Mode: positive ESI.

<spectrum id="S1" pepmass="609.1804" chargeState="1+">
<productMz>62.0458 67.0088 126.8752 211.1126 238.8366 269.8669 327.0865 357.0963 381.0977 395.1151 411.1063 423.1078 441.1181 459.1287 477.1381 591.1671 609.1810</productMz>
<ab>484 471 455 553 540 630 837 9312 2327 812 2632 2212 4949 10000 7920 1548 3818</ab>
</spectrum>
Likely formula C28H32O15 ([M+H]+, ion C28H33O15+). Class: Flavonoids. Confidence 0.99. Eluted at 3.2 min.

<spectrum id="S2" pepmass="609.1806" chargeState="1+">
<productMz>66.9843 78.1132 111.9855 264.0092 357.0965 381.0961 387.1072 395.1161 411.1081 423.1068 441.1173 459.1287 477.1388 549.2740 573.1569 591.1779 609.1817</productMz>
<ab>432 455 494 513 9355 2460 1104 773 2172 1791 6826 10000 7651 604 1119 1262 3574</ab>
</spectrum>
Likely formula C28H32O15 ([M+H]+, ion C28H33O15+). Class: Flavonoids. Confidence 0.99. Eluted at 3.3 min.

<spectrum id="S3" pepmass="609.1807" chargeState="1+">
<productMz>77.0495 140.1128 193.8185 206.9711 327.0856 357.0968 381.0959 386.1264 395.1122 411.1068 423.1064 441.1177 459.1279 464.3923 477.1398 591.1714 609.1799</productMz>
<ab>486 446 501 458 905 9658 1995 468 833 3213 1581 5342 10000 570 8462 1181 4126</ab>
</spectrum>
Likely formula C28H32O15 ([M+H]+, ion C28H33O15+). Class: Flavonoids. Confidence 0.99. Eluted at 3.3 min.

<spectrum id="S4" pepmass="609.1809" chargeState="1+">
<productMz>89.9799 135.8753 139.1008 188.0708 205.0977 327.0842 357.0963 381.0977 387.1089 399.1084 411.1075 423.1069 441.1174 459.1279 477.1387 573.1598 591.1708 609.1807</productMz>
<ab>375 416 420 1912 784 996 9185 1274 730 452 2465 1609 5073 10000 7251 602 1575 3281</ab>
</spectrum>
Likely formula C28H32O15 ([M+H]+, ion C28H33O15+). Class: Flavonoids. Confidence 0.99. Eluted at 3.3 min.

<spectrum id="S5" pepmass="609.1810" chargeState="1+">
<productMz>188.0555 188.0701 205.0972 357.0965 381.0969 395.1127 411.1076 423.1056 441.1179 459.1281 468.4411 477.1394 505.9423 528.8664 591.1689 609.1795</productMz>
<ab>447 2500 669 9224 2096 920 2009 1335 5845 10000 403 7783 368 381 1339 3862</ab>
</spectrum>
Likely formula C28H32O15 ([M+H]+, ion C28H33O15+). Class: Flavonoids. Confidence 0.99. Eluted at 3.3 min.

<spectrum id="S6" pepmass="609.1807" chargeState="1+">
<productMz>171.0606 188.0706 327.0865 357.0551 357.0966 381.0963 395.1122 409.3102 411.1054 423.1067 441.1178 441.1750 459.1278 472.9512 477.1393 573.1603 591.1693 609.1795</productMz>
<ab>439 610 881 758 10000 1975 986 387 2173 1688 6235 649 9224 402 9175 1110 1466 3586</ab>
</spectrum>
Likely formula C28H32O15 ([M+H]+, ion C28H33O15+). Class: Flavonoids. Confidence 0.99. Eluted at 3.3 min.

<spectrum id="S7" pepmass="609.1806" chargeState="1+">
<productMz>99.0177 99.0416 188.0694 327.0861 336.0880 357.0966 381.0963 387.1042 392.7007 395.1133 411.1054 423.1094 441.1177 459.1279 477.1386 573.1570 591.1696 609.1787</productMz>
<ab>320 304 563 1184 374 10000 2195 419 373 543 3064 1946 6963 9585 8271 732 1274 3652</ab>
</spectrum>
Likely formula C28H32O15 ([M+H]+, ion C28H33O15+). Class: Flavonoids. Confidence 0.99. Eluted at 3.4 min.

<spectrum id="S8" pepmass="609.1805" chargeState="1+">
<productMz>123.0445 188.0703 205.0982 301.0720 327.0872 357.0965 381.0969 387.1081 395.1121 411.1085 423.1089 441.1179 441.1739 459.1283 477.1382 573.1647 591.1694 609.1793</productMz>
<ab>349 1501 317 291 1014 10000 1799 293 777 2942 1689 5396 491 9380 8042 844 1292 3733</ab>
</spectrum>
Likely formula C28H32O15 ([M+H]+, ion C28H33O15+). Class: Flavonoids. Confidence 0.99. Eluted at 3.4 min.

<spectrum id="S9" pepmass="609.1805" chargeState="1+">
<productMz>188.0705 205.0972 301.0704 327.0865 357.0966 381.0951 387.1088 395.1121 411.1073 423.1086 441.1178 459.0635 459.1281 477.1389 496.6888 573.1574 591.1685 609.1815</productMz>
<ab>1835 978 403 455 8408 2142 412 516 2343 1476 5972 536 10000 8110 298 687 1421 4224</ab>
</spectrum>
Likely formula C28H32O15 ([M+H]+, ion C28H33O15+). Class: Flavonoids. Confidence 0.99. Eluted at 3.4 min.

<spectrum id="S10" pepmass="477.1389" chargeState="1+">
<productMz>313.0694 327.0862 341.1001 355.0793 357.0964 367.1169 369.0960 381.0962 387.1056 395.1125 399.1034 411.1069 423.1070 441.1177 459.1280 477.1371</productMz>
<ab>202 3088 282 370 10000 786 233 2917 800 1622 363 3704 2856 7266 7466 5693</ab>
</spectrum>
Level 3: related to the [M+H]+ ion of Scoparin, COc1cc(-c2cc(=O)c3c(O)cc(O)c(C4OC(CO)C(O)C(O)C4O)c3o2)ccc1O, with +CH2 (+14.0157 Da). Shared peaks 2, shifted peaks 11. Likely C23H24O11, observed as [M+H]+. Reads as one more CH2 (methylated form or homolog). The scaffold is a hypothesis. May be an in-source fragment of S7. Eluted at 3.4 min.

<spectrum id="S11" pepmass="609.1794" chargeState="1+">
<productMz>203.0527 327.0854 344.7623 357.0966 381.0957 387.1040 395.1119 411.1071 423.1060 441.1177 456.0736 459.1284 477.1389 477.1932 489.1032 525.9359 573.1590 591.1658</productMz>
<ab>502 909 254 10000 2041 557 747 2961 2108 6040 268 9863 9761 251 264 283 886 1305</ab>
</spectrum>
Likely formula C28H32O15 ([M+H]+, ion C28H33O15+). Class: Flavonoids. Confidence 0.99. Eluted at 3.4 min.

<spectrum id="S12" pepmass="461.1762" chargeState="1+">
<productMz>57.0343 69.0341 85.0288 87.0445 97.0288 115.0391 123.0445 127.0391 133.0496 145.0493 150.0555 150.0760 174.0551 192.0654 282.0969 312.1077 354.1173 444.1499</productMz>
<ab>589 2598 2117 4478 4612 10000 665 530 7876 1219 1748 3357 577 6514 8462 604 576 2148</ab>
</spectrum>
Composition C19H29N2O11+; not identified further. Confidence 1.00. Eluted at 3.4 min.

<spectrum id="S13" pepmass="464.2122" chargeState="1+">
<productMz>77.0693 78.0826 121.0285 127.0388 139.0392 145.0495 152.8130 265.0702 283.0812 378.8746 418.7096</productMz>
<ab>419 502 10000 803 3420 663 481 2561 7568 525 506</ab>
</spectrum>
Likely formula C20H30O11 ([M+NH4]+, ion C20H34NO11+). Confidence 0.96. Eluted at 3.4 min.

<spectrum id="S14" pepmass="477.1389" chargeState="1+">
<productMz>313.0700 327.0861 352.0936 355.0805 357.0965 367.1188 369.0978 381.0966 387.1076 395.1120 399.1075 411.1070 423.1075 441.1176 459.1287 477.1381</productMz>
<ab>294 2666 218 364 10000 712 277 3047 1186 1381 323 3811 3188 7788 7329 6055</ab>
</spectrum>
Composition C23H25O11+; not identified further. Confidence 1.00. Eluted at 3.4 min.

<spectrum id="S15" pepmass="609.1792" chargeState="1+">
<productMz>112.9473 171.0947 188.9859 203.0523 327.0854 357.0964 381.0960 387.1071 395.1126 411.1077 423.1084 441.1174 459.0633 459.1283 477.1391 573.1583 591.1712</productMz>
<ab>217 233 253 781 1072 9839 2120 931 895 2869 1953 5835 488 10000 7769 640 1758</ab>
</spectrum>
Likely formula C28H32O15 ([M+H]+, ion C28H33O15+). Class: Flavonoids. Confidence 0.99. Eluted at 3.4 min.

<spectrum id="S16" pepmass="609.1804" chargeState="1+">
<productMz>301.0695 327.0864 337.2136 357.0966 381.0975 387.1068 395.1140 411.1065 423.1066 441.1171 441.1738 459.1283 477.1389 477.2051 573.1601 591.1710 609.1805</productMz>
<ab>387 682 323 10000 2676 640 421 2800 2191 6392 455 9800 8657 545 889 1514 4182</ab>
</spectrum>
Likely formula C28H32O15 ([M+H]+, ion C28H33O15+). Class: Flavonoids. Confidence 0.99. Eluted at 3.5 min.

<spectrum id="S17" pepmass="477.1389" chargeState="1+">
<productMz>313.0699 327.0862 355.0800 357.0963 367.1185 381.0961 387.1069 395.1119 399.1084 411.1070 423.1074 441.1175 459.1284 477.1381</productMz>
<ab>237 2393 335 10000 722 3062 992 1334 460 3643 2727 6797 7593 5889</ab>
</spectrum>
Composition C23H25O11+; not identified further. Confidence 1.00. Eluted at 3.5 min.

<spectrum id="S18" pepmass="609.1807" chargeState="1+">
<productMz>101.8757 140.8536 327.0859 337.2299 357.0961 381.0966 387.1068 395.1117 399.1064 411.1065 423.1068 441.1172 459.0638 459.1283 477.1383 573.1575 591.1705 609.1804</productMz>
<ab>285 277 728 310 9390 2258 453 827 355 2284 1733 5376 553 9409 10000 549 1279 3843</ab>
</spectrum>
Likely formula C28H32O15 ([M+H]+, ion C28H33O15+). Class: Flavonoids. Confidence 0.99. Eluted at 3.5 min.

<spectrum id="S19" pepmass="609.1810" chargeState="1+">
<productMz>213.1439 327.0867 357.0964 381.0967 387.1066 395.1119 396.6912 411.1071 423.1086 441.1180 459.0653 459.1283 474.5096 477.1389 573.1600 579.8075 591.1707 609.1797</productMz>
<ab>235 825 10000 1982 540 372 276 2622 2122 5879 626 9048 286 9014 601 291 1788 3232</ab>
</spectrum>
Likely formula C28H32O15 ([M+H]+, ion C28H33O15+). Class: Flavonoids. Confidence 0.99. Eluted at 3.5 min.

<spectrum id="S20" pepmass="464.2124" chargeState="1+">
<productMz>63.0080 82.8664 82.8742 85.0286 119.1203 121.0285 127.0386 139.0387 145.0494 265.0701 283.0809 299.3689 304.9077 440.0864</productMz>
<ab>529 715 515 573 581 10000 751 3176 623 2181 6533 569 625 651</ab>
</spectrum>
Likely formula C20H30O11 ([M+NH4]+, ion C20H34NO11+). Confidence 0.95. Eluted at 3.5 min.

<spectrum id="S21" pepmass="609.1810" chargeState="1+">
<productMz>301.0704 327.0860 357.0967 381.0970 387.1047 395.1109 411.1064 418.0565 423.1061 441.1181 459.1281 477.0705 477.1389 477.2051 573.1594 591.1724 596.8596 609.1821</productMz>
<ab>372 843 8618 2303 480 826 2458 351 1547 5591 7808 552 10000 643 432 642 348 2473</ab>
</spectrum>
Likely formula C28H32O15 ([M+H]+, ion C28H33O15+). Class: Flavonoids. Confidence 0.99. Eluted at 3.5 min.

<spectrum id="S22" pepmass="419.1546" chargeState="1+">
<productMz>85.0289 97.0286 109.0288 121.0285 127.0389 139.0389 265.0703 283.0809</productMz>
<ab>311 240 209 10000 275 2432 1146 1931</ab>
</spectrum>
Likely formula C18H26O11 ([M+H]+, ion C18H27O11+). Class: Fatty Acyls. Confidence 1.00. Eluted at 3.6 min.
Chance of each structure for C18H26O11 [M+H]+: CC(O)(COC1OC(COC(=O)c2ccc(O)cc2)C(O)C(O)C1O)C(O)CO (0.21); something else (0.79)

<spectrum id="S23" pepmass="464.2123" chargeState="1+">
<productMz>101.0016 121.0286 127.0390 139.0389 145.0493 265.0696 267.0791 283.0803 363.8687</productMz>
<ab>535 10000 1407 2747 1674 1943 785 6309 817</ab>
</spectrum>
Likely formula C20H30O11 ([M+NH4]+, ion C20H34NO11+). Confidence 0.96. Eluted at 3.6 min.

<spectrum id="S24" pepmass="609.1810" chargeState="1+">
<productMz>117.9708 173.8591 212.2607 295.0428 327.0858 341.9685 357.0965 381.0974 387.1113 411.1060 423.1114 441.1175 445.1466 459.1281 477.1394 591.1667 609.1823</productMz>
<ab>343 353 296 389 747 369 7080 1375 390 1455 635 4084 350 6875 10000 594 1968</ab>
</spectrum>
Likely formula C28H32O15 ([M+H]+, ion C28H33O15+). Class: Flavonoids. Confidence 0.99. Eluted at 3.6 min.

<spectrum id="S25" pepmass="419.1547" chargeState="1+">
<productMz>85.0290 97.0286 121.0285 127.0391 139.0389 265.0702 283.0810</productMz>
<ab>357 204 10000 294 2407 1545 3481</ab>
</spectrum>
Likely formula C18H26O11 ([M+H]+, ion C18H27O11+). Class: Fatty Acyls. Confidence 1.00. Eluted at 3.6 min.
Chance of each structure for C18H26O11 [M+H]+: CC(O)(COC1OC(COC(=O)c2ccc(O)cc2)C(O)C(O)C1O)C(O)CO (0.21); something else (0.79)

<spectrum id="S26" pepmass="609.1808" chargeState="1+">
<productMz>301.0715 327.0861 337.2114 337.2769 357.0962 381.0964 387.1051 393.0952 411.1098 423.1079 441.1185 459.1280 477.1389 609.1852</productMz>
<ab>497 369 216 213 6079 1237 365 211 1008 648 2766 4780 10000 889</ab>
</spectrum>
Likely formula C28H32O15 ([M+H]+, ion C28H33O15+). Class: Flavonoids. Confidence 0.99. Eluted at 3.6 min.

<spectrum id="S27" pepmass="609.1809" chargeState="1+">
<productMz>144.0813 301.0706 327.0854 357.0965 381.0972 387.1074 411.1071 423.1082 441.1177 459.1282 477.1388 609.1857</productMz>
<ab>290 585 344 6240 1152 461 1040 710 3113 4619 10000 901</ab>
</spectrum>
Likely formula C28H32O15 ([M+H]+, ion C28H33O15+). Class: Flavonoids. Confidence 0.99. Eluted at 3.7 min.

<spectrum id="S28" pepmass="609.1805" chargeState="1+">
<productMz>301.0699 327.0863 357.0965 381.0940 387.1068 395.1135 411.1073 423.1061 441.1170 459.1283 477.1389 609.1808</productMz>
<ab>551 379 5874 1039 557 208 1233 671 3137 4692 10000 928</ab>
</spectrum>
Likely formula C28H32O15 ([M+H]+, ion C28H33O15+). Class: Flavonoids. Confidence 0.99. Eluted at 3.7 min.

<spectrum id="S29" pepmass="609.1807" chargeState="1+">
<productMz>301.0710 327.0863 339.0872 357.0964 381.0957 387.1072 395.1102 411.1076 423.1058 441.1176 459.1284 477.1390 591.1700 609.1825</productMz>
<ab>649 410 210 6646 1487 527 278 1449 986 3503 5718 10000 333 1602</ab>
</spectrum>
Likely formula C28H32O15 ([M+H]+, ion C28H33O15+). Class: Flavonoids. Confidence 0.99. Eluted at 3.7 min.

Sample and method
Organism or sample type: Ochna multiflora
Mass spectrometer: Orbitrap Fusion
Sample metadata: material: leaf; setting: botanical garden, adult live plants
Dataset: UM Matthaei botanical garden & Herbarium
